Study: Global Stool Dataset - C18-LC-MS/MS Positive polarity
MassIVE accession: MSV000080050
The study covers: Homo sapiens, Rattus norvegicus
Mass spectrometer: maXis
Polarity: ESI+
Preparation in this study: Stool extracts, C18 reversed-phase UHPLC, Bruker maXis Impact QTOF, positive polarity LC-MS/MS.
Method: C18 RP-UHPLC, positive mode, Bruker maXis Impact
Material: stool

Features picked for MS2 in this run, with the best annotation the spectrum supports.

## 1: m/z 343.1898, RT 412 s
30-100% at m/z 149.0591 [C9H9O2+] / 239.1456 / 269.1159 [C17H17O3+ (loss of C4H10O)] / 327.1956.
10-30% at m/z 271.1309 [C17H19O3+ (loss of C4H8O)] / 207.1008 [C12H15O3+] / 254.0939 [C16H14O3+•] / 245.1158 [C15H17O3+ (loss of C6H10O)] / 325.1792 [C21H25O3+ (loss of H2O)] / 175.1124 / 133.0990 / 241.1218 [C16H17O2+] / 231.1019 [C14H15O3+] / 177.0902 [C11H13O2+] / 227.1066 [C15H15O2+] / 309.1863 / 222.1849 / 267.1374 [C18H19O2+ (loss of C3H8O2)] / 187.0711 / 135.0812 / 229.1210 [C15H17O2+] / 285.1479 [C18H21O3+ (loss of C3H6O)] / 251.1019 / 213.0891 [C14H13O2+] / 270.1197 / 173.0582 [C11H9O2+] / 175.0720 / 269.1497.
-> Ion formula C21H27O4+; adduct and structure open.

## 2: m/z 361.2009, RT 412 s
30-100% at m/z 241.1218 [C16H17O2+] / 191.1058 [C12H15O2+] / 297.1836 [C20H25O2+ (loss of CH2O2 + H2O)] / 287.1271 [C17H19O4+ (loss of C4H10O)] / 269.1169 / 325.1784 [C21H25O3+ (loss of 2 H2O)] / 242.1269 / 123.0441 [C7H7O2+].
10-30% at m/z 199.0747 [C13H11O2+] / 229.1218 [C15H17O2+] / 343.1894 [C21H27O4+ (loss of H2O)] / 177.0891 / 119.0847 [C9H11+] / 147.0805 [C10H11O+] / 173.0592 [C11H9O2+] / 223.1116 / 243.1348 / 288.1297 / 205.1208 [C13H17O2+] / 298.1869 / 227.0691 / 255.1371 [C17H19O2+] / 283.1327 [C18H19O3+ (loss of C3H10O2)] / 222.1103 / 215.1061 [C14H15O2+] / 165.0907 [C10H13O2+] / 213.0521 / 203.1054 [C13H15O2+].
-> Likely formula C21H28O5 ([M+H]+, ion C21H29O5+).
Candidates for C21H28O5 [M+H]+, with the chance of each: CCCC(O)Cc1cc(O)c2c(c1)OC(C)(C)C1CCC(C(=O)O)=CC21, p=9%; CCCCC(O)c1cc(O)c2c(c1)OC(C)(C)C1CCC(C(=O)O)=CC21, p=6%; C=C(C)C1CCC(C(=O)O)=CC1c1c(O)cc(CCC(O)CC)cc1O, p=4%; CCC(O)CCc1cc(O)c2c(c1)OC(C)(C)C1CCC(C(=O)O)=CC21 (in silico), p=4%; other, p=77%

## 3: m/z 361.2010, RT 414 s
30-100% at m/z 241.1218 [C16H17O2+] / 297.1847 [C20H25O2+ (loss of CH2O2 + H2O)] / 269.1163 / 287.1271 [C17H19O4+ (loss of C4H10O)] / 191.1057 [C12H15O2+] / 123.0431 [C7H7O2+] / 325.1793 [C21H25O3+ (loss of 2 H2O)].
10-30% at m/z 199.0739 [C13H11O2+] / 242.1286 [C16H18O2+•] / 119.0850 [C9H11+] / 343.1885 [C21H27O4+ (loss of H2O)] / 215.1064 [C14H15O2+] / 173.0592 [C11H9O2+] / 177.0901 [C11H13O2+] / 270.1209 / 229.1213 [C15H17O2+] / 222.1115 / 147.0790 [C10H11O+] / 149.0592 [C9H9O2+] / 288.1292 / 227.0692 / 223.1114 / 161.0946 [C11H13O+] / 298.1871 / 179.1053 [C11H15O2+] / 243.1354.
0-10% at m/z 255.1357 [C17H19O2+] / 175.0741 [C11H11O2+].
-> Ion formula C21H29O5+; adduct and structure open.

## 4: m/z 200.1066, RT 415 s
30-100% at m/z 109.0520 [C6H7NO+•].
10-30% at m/z 108.0434 [C6H6NO+ (loss of C7H8)] / 200.1040 [precursor] / 106.0650 [C7H8N+ (loss of C6H6O)] / 110.0538 / 185.0838 [C12H11NO+•] / 107.0711.
0-10% at m/z 173.1311 / 154.0584 / 184.1069 / 108.0758 / 157.9663 / 138.0393 / 171.0997 / 157.0831 / 76.9437 / 116.0710 / 155.0815 / 184.8604 / 198.0882 / 158.0687 / 165.0619 / 147.0517 / 128.0471 / 168.0608 / 130.0702 / 172.1126 / 184.0732.
-> Likely formula C13H13NO ([M+H]+, ion C13H14NO+).

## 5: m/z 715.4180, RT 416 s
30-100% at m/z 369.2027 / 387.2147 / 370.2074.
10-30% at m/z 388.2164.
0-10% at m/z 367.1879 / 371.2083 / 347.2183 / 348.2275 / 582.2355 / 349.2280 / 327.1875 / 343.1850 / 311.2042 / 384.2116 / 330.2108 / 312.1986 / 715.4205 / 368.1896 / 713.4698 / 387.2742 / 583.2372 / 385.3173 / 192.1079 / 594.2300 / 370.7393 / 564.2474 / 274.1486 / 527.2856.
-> Ion formula C42H60NaO8+; adduct and structure open.

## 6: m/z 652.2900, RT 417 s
30-100% at m/z 345.2047 [C21H29O4+] / 299.2003 [C20H27O2+] / 346.2078 / 577.2552 [C29H41N2O8S+ (loss of C2H5NO2)] / 327.1972 [C18H31O3S+].
10-30% at m/z 523.2470 [C26H39N2O7S+] / 238.1061 [C12H16NO4+] / 420.2191 / 403.1923 [C23H31O4S+] / 193.1222 [C12H17O2+] / 524.2494 / 578.2605 / 300.2021 / 506.2184 / 303.1587 [C18H23O4+].
0-10% at m/z 343.1879 / 328.1963 [C13H30NO8+] / 402.2046 / 257.1532 [C17H21O2+] / 385.1821 / 233.1537 [C15H21O2+] / 652.2911 [precursor] / 507.2219 / 194.1247 / 421.2186 / 165.0909 [C10H13O2+] / 347.2120 / 231.1339 [C10H19N2O4+].
-> Likely formula C31H45N3O10S ([M+H]+, ion C31H46N3O10S+).
Candidates for C31H45N3O10S [M+H]+, with the chance of each: CCCCCc1cc(O)c2c(c1)OC(C)(C)C1CCC(C(=O)O)C(SCC(NC(=O)CCC(N)C(=O)O)C(=O)NCC(=O)O)C21 (in silico), p=7%; CCCCCc1cc(O)c2c(c1)OC(C)(C)C1CC(SCC(NC(=O)CCC(N)C(=O)O)C(=O)NCC(=O)O)C(C(=O)O)CC21 (in silico), p=5%; other, p=88%

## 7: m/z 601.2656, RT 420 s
30-100% at m/z 299.1383 [C17H19N2O3+].
10-30% at m/z 300.1416 / 285.1211 [C16H17N2O3+].
0-10% at m/z 303.1321 [C16H19N2O4+] / 301.1500 [C12H21N4O5+] / 271.1414 / 243.1105 [C14H15N2O2+] / 286.1253 / 255.1117 / 257.1312 / 304.1367 / 239.1176 / 272.1476 / 282.1186 / 225.0973 / 284.1160 / 581.2528.
-> Ion formula C33H37N4O7+; adduct and structure open.

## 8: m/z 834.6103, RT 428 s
30-100% at m/z 355.2631 [C24H35O2+] / 373.2738 [C24H37O3+] / 426.3207 [C24H44NO5+].
10-30% at m/z 356.2663 / 374.2762 / 431.2757 [C26H39O5+].
0-10% at m/z 391.2836 [C24H39O4+] / 427.3234 / 375.2794 / 337.2520 [C24H33O+] / 357.2694 / 392.2876 / 429.2595 / 319.2401 / 817.5839 / 245.1520 / 465.2521 / 818.5831 / 428.3283 / 371.2569 / 409.2935 / 313.2138 / 799.5728 / 159.1146.
-> Ion formula C48H84NO10+; adduct and structure open.

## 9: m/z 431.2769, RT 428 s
30-100% at m/z 431.2762 [precursor].
0-10% at m/z 355.2614 / 356.2663 [C22H37NaO2+•] / 429.2343 / 205.1937 [C15H25+] / 412.2146 / 159.1150 / 269.2119 [C16H29O3+] / 411.2213 / 223.2050 [C15H27O+] / 199.1466 [C15H19+] / 357.2672 / 109.1013 [C8H13+] / 375.2883 / 393.2131 / 133.0997 [C10H13+] / 254.1989 / 147.1154 [C11H15+] / 325.2359 / 135.1147 / 239.1820 / 145.1027 / 287.2177 / 144.1010 / 184.1169 / 209.1379 [C9H21O5+] / 197.1313 [C15H17+] / 241.1920.
-> Ion formula C24H40NaO5+; adduct and structure open.

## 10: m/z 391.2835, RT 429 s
30-100% at m/z 355.2616 [C24H35O2+ (loss of 2 H2O)] / 213.1628 [C16H21+] / 145.1014 [C11H13+].
10-30% at m/z 159.1159 [C12H15+] / 356.2650 / 161.1312 [C12H17+] / 173.1326 [C13H17+] / 135.1151 / 199.1465 [C15H19+] / 157.0989 / 175.1466 [C13H19+] / 193.1231 / 133.0993 / 119.0839 / 121.0998 [C9H13+] / 147.1154 [C11H15+] / 171.1136 / 261.1840 [C17H25O2+] / 105.0695 [C8H9+] / 247.1692 [C16H23O2+] / 207.1380 [C13H19O2+].
0-10% at m/z 183.1156 / 107.0863 / 245.1511 / 95.0866 / 185.1314 [C14H17+] / 227.1793 [C17H23+] / 233.1516.
-> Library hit: cholic acid; C24H40O5; [M+H-H2O]+; CC(CCC(=O)O)C1CCC2C3C(O)CC4CC(O)CCC4(C)C3CC(O)C12C. The spectrum does not separate it from CC(CCC(=O)O)C1CCC2(O)C3C(O)CC4CC(O)CCC4(C)C3CCC12C.

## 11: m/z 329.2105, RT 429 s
30-100% at m/z 193.1211 [C12H17O2+] / 217.1221 [C14H17O2+] / 231.1381 [C15H19O2+ (loss of C6H10O)] / 194.1254 / 161.0570.
10-30% at m/z 329.2119 [precursor] / 311.1972 / 245.1506 / 218.1212 / 233.1546 / 187.0754 [C12H11O2+] / 175.0737 [C11H11O2+] / 163.0744 [C10H11O2+] / 219.1340 / 259.1690 [C17H23O2+ (loss of C4H6O)] / 269.1514 [C18H21O2+ (loss of C3H8O)] / 238.1032 / 107.0492 [C7H7O+] / 257.1526 [C17H21O2+ (loss of C4H8O)] / 207.1389 / 255.1401 / 259.1335 [C16H19O3+ (loss of C5H10)] / 149.0602 [C9H9O2+] / 199.0781 / 135.0378 / 137.0585 [C8H9O2+] / 243.1347 / 183.0824.
-> Ion formula C21H29O3+; adduct and structure open.
Candidates for C21H28O3 [M+H]+, with the chance of each: CCCCCc1cc(O)c2c(c1)OC(C)(C)C1CCC(C=O)=CC21, p=7%; C=C(C)C1CCC(C=O)=CC1c1c(O)cc(CCCCC)cc1O, p=5%; C=C(C=O)C1CCC(C)=CC1c1c(O)cc(CCCCC)cc1O, p=4%; CCCCCc1cc(O)c2c(c1)OC(C)(C)C1CC(C(C)=O)=CC21, p=4%; other, p=80%

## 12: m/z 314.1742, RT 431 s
30-100% at m/z 169.0640 [C12H9O+] / 141.0699 [C11H9+] / 229.0845 [C14H13O3+ (loss of C5H11N)].
10-30% at m/z 197.0581 [C13H9O2+] / 131.0497 [C9H7O+] / 201.0922 / 170.0676.
0-10% at m/z 163.0723 / 186.0665 / 161.0587 [C10H9O2+] / 142.0745 / 230.0883 / 171.0713 / 112.0765 / 198.0653 / 187.0754 [C12H11O2+] / 137.0589 [C8H9O2+] / 183.0813 / 115.0534 / 231.1259 / 174.0582 / 138.0889 / 253.0908 / 146.0338 / 189.0922 / 132.0525 / 103.0550 / 181.1012.
-> Ion formula C19H24NO3+; adduct and structure open. Likely class: Phenols.

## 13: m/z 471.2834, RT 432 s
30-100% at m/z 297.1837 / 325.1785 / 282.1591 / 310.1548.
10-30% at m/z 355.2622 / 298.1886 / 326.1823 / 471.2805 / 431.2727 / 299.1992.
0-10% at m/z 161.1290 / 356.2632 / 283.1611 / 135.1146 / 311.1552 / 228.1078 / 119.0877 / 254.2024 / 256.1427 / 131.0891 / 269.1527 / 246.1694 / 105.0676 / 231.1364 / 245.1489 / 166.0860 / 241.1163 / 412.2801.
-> No confident match or formula.

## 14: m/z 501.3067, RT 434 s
30-100% at m/z 501.3070 [precursor] / 327.1942 [C21H27O3+] / 299.1999 [C20H27O2+].
10-30% at m/z 328.1982 / 193.1227 [C12H17O2+] / 231.1369 [C15H19O2+] / 175.1171 / 285.1476 [C18H21O3+].
0-10% at m/z 158.0935 / 259.1273 [C11H19N2O5+] / 300.2050 / 484.2794 [C27H38N3O5+ (loss of NH3)] / 309.1850 [C21H25O2+] / 442.2586 [C26H36NO5+ (loss of CH5N3)] / 147.0792 [C10H11O+] / 217.1202 / 271.1324 [C17H19O3+] / 445.2088 / 485.2812 / 247.1293 [C10H19N2O5+] / 329.2024 / 119.0859 [C9H11+] / 245.1188 / 325.1732 [C16H25N2O5+] / 113.0260 / 457.3156 [C26H41N4O3+ (loss of CO2)] / 243.1340 [C11H19N2O4+] / 310.1830.
-> Likely formula C27H40N4O5 ([M+H]+, ion C27H41N4O5+).
Candidates for C27H40N4O5 [M+H]+, with the chance of each: CCCCCc1cc(O)c2c(c1)OC(C)(C)C1CCC(C(=O)NC(CCCNC(=N)N)C(=O)O)=CC21 (in silico), p=15%; other, p=85%

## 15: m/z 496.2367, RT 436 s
30-100% at m/z 357.2062.
10-30% at m/z 327.1963 / 358.2083 / 478.2253 [C25H36NO6S+ (loss of H2O)] / 331.2257 [C21H31O3+].
0-10% at m/z 389.1786 [C22H29O4S+] / 479.2268 / 193.1216 [C12H17O2+] / 219.1015 [C13H15O3+] / 339.1988 [C19H31O3S+] / 249.1097 [C14H17O4+] / 432.2184 [C24H34NO4S+ (loss of CH2O2 + H2O)] / 328.1975 / 359.2130 / 390.1821 / 480.2319 / 415.1919 / 313.2126 / 297.1486 / 217.1190 / 452.2439 / 131.0873 / 496.2430 / 250.1161 / 340.1992 / 325.2214 / 391.1804 / 433.2294.
-> Likely formula C25H37NO7S ([M+H]+, ion C25H38NO7S+).

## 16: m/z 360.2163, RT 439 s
30-100% at m/z 222.1122 [C12H16NO3+] / 234.1108 [C13H16NO3+] / 194.1170 [C11H16NO2+] / 178.0495 [C9H8NO3+] / 238.1058 [C12H16NO4+] / 287.1270 [C17H19O4+ (loss of C4H11N)].
10-30% at m/z 300.1576 [C18H22NO3+ (loss of C3H8O)] / 241.1209 [C16H17O2+] / 242.1288 [C16H18O2+•] / 341.1388 / 223.1135 / 325.1816 / 199.0751 [C13H11O2+] / 342.2027 / 288.1309 / 154.0467 / 317.1555 / 272.1674 / 243.1374 [C16H19O2+] / 244.0955 [C14H14NO3+] / 206.1148 / 314.2101 [C20H28NO2+ (loss of CH2O2)] / 269.1172 / 236.1280 [C13H18NO3+] / 235.1101 / 297.1872 / 224.1238 / 251.1034.
-> Tentative composition C21H30NO4+.

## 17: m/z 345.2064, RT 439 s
30-100% at m/z 193.1216 [C12H17O2+] / 191.1055 [C12H15O2+] / 327.1941 [C21H27O3+ (loss of H2O)] / 229.1214 [C15H17O2+] / 231.1370 [C15H19O2+] / 297.1880 / 259.1676 [C17H23O2+ (loss of C4H6O2)] / 257.1546 / 309.1852 [C21H25O2+ (loss of 2 H2O)] / 215.1068 [C14H15O2+] / 299.1596 / 285.1910 / 189.0938 / 201.0932 / 227.1096 / 217.1226 [C14H17O2+] / 187.0761 / 238.0965 / 283.1302 [C18H19O3+ (loss of C3H10O)] / 211.0748 / 273.1488 [C17H21O3+ (loss of C4H8O)] / 285.1503 / 258.1627 / 188.0823 [C12H12O2+•] / 271.1334 [C17H19O3+ (loss of C4H10O)] / 254.0909 / 284.1981 / 269.1130.
-> Ion formula C21H29O4+; adduct and structure open.
Candidates for C21H28O4 [M+H]+, with the chance of each: 11-Nor-9-carboxy-.DELTA.9-THC, CCCCCc1cc(O)c2c(c1)OC(C)(C)C1CCC(C(=O)O)=CC21, p=20%; other, p=80%

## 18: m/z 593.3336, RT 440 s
30-100% at m/z 180.1006 [C10H14NO2+] / 303.1693 [C17H23N2O3+] / 343.1638 [C19H23N2O4+].
10-30% at m/z 344.1688 [C14H24N4O6+•] / 304.1733 / 181.1033 / 468.2532 [C31H34NO3+] / 124.0740 [C5H8N4+•].
0-10% at m/z 164.0657 [C4H10N3O4+] / 301.1586 [C22H21O+] / 287.1431 [C21H19O+] / 345.1779 / 591.3196 / 331.1734 / 166.0922 / 455.2220 [C30H31O4+] / 328.2043 [C24H26N+] / 357.1488 [C24H21O3+] / 325.1651 / 167.0859 [C13H11+] / 268.1473 / 327.1872 / 466.2261 / 302.1526 / 591.3635 / 344.2292 / 400.1993 / 168.0763.
-> Likely formula C33H44N4O6 ([M+H]+, ion C33H45N4O6+).
Candidates for C33H44N4O6 [M+H]+, with the chance of each: Urobilinogen, CCC1=C(C)C(Cc2[nH]c(Cc3[nH]c(CC4NC(=O)C(C)=C4CC)c(C)c3CCC(=O)O)c(CCC(=O)O)c2C)NC1=O, p=47%; CCC1=C(C)C(Cc2[nH]c(Cc3[nH]c(CC4NC(=O)C(CC)=C4C)c(C)c3CCC(=O)O)c(CCC(=O)O)c2C)NC1=O, p=14%; other, p=39%

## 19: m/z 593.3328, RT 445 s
30-100% at m/z 180.1014 [C10H14NO2+] / 303.1695 [C17H23N2O3+].
10-30% at m/z 304.1723 / 344.1719 [C19H24N2O4+•] / 181.1051 / 343.1653 [C19H23N2O4+].
0-10% at m/z 468.2495 / 124.0745 [C7H10NO+] / 469.2536 / 164.0698 / 345.1748 / 166.0869 / 138.0903 / 182.1064 / 325.1783 / 305.1758 / 400.1917 / 120.0811 / 327.1915 / 301.1550.
-> Likely formula C33H44N4O6 ([M+H]+, ion C33H45N4O6+).
Candidates for C33H44N4O6 [M+H]+, with the chance of each: Urobilinogen, CCC1=C(C)C(Cc2[nH]c(Cc3[nH]c(CC4NC(=O)C(C)=C4CC)c(C)c3CCC(=O)O)c(CCC(=O)O)c2C)NC1=O, p=47%; CCC1=C(C)C(Cc2[nH]c(Cc3[nH]c(CC4NC(=O)C(CC)=C4C)c(C)c3CCC(=O)O)c(CCC(=O)O)c2C)NC1=O, p=14%; other, p=39%

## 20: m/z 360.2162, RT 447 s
30-100% at m/z 222.1108 [C12H16NO3+] / 194.1164 [C11H16NO2+] / 342.2032 [C21H28NO3+ (loss of H2O)] / 300.1593 [C18H22NO3+ (loss of C3H8O)].
10-30% at m/z 223.1131 / 324.1947 [C21H26NO2+ (loss of 2 H2O)] / 244.0983 / 251.1054 / 185.0956 [C13H13O+] / 317.1580 / 242.0826 / 234.1118 [C13H16NO3+] / 178.0493 [C9H8NO3+] / 226.0867 / 296.1978 [C17H28O4+•] / 287.1279 [C17H19O4+ (loss of C4H11N)] / 199.0738 [C13H11O2+] / 314.2091 [C20H28NO2+ (loss of CH2O2)] / 224.1252 / 195.1191 / 268.1319 / 256.1136 / 263.1484 / 269.1144 / 307.1602 / 299.1482 / 154.0489 [C7H8NO3+] / 236.1240.
-> Ion formula C21H30NO4+; adduct and structure open.

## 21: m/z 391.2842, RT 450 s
30-100% at m/z 355.2631 [C24H35O2+ (loss of 2 H2O)] / 327.2670 [C23H35O+ (loss of CH2O2 + H2O)] / 215.1792 [C16H23+] / 309.2565 [C23H33+ (loss of CH6O4)] / 147.1156 [C11H15+] / 133.1004 [C10H13+] / 161.1323 [C12H17+] / 337.2525 [C24H33O+ (loss of 3 H2O)] / 201.1640 [C15H21+] / 199.1471 [C15H19+] / 213.1635 [C16H21+] / 185.1319 [C14H17+] / 145.1005 [C11H13+] / 159.1165 [C12H15+] / 135.1156 [C10H15+] / 173.1325 [C13H17+] / 187.1480 [C14H19+] / 149.1320 [C11H17+] / 119.0845 [C9H11+].
10-30% at m/z 227.1791 [C17H23+] / 121.1002 [C9H13+] / 109.1004 [C8H13+] / 356.2656 / 157.1008 [C12H13+] / 373.2723 [C24H37O3+ (loss of H2O)] / 310.2606 / 319.2389 [C24H31+ (loss of H8O4)] / 107.0842 [C8H11+].
-> Neutral formula C24H38O4 ([M+H]+); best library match 12-Ketolithocholic acid, SMILES CC(CCC(=O)O)C1CCC2C3CCC4CC(O)CCC4(C)C3CC(=O)C12C.

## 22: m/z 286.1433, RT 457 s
30-100% at m/z 201.0534 [C12H9O3+ (loss of C5H11N)].
10-30% at m/z 115.0535 [C9H7+] / 135.0427 [C8H7O2+] / 143.0492 [C10H7O+] / 171.0427 [C11H7O2+] / 159.0412 / 286.1440 [precursor].
0-10% at m/z 173.0565 / 202.0549 / 160.0495 / 172.0464 / 144.0518 / 151.0964 / 201.0835 / 116.0555 / 136.0425 / 52.9007 / 203.0653 / 150.0883 / 91.0538 / 164.1057 / 233.0900 / 157.0657 / 149.0579 / 83.9815 / 110.0750 / 228.1251 / 108.9579.
-> Ion formula C17H20NO3+; adduct and structure open.
